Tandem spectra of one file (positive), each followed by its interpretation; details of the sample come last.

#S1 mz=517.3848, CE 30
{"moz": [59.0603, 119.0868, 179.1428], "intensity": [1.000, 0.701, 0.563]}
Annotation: The ion is C27H53N2O7+. This ion alone may not settle the call. Estimated probability 0.97. Retention 3.8 min.
Peak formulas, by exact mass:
59.0603 C2H7N2+
179.1428 C12H19O+

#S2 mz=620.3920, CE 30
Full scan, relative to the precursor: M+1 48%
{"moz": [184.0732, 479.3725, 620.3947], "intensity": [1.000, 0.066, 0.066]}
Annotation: The ion is C31H59NO9P+. Class: Glycerophospholipids. Estimated probability 0.96. Retention 3.9 min.
Peak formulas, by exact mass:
184.0732 C5H15NO4P+
479.3725 C29H51O5+
620.3947 precursor

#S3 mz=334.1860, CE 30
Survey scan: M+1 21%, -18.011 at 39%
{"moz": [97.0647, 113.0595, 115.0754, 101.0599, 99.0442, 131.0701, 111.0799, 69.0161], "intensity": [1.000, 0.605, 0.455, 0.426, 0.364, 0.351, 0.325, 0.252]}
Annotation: The ion is C15H28NO7+. Estimated probability 0.97. Retention 3.9 min.
Peak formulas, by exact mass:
97.0647 C6H9O+
99.0442 C5H7O2+
101.0599 C5H9O2+
111.0799 C7H11O+
113.0595 C6H9O2+
115.0754 C6H11O2+
131.0701 C6H11O3+

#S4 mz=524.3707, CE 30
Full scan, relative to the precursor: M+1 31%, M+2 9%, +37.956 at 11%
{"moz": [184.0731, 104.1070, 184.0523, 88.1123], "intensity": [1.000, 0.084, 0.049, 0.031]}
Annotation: Lipid: LPC 18:0 (C26H54NO7P, [M+H]+). Branching and the place of the chain on the backbone are not determined. Retention 3.9 min.
Peak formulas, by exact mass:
104.1070 C5H14NO+
184.0731 C5H15NO4P+

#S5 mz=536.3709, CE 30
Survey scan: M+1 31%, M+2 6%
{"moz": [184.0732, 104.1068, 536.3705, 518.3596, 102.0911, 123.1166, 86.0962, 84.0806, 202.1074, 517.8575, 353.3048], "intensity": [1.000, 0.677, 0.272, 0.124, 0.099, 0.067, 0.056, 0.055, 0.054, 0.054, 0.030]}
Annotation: lysophosphatidylcholine; LPC 19:1; C27H54NO7P; [M+H]+. The chain is known only by its carbons and double bonds. Retention 3.9 min.
Peak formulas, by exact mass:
84.0806 C5H10N+
86.0962 C5H12N+
102.0911 C5H12NO+
104.1068 C5H14NO+
123.1166 C9H15+
184.0732 C5H15NO4P+
202.1074 C9H16NO4+
518.3596 C27H53NO6P+ (H2O lost)
536.3705 precursor

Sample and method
MS platform: Thermo Orbitrap ID-X Tribrid
Run type: pooled QC
Method: positive mode lipidomics, C18
Sample: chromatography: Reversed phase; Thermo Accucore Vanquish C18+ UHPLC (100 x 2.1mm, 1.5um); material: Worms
Study: Soma to neuron communication links stress adaptation to stress avoidance behavior
Repository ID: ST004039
